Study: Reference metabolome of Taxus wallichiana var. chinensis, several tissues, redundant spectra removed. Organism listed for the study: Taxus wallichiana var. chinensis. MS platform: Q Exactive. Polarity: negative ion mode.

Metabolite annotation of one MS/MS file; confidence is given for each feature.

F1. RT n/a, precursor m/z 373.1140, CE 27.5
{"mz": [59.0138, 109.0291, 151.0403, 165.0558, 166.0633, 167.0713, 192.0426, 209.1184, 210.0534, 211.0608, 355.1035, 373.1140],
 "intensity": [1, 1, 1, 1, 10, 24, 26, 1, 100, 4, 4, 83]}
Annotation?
Ion C16H21O10-, likely [M-H]- of C16H22O10; structure open. Class: Organooxygen compounds. (p = 0.99).
Annotated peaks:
  167.0713 = C9H11O3-
  192.0426 = C10H8O4-•
  210.0534 = C10H10O5-•
  211.0608 = C10H11O5- (loss of C6H10O5)
  373.1140 = precursor

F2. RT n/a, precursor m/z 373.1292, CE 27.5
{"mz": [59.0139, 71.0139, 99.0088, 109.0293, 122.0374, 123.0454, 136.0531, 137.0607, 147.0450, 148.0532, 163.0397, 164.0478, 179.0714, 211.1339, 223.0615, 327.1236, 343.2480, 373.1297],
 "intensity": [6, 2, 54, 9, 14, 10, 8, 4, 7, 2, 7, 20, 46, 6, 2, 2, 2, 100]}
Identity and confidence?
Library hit: Nortrachelogenin; C20H22O7; [M-H]-; COc1cc(CC2COC(=O)C2(O)Cc2ccc(O)c(OC)c2)ccc1O. Stereochemistry is not determined. (Furanoid lignans).
Annotated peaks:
  71.0139 = C3H3O2-
  99.0088 = C4H3O3-
  109.0293 = C6H5O2-
  122.0374 = C7H6O2-•
  123.0454 = C7H7O2-
  136.0531 = C8H8O2-•
  137.0607 = C8H9O2-
  147.0450 = C9H7O2-
  163.0397 = C9H7O3-
  164.0478 = C9H8O3-•
  179.0714 = C10H11O3- (loss of C10H10O4)
  327.1236 = C19H19O5- (loss of CH2O2)
  373.1297 = precursor

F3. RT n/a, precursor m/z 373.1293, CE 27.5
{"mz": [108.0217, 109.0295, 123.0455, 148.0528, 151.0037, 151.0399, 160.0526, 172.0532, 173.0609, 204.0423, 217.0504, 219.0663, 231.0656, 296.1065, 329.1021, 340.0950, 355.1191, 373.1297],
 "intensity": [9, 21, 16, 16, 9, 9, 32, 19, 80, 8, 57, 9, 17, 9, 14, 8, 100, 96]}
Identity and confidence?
Ion C20H21O7-, likely [M-H]- of C20H22O7; structure open. (p = 0.99).
Structure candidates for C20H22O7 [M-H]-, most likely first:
  18% Hydroxymatairesinol, COc1cc(CC2C(=O)OCC2C(O)c2ccc(O)c(OC)c2)ccc1O
  82% not listed
Annotated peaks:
  109.0295 = C6H5O2-
  123.0455 = C7H7O2-
  148.0528 = C9H8O2-•
  151.0399 = C8H7O3-
  160.0526 = C10H8O2-•
  172.0532 = C11H8O2-•
  173.0609 = C11H9O2-
  217.0504 = C12H9O4- (loss of C8H12O3)
  219.0663 = C12H11O4- (loss of C8H10O3)
  231.0656 = C13H11O4- (loss of C7H10O3)
  355.1191 = C20H19O6- (loss of H2O)
  373.1297 = precursor
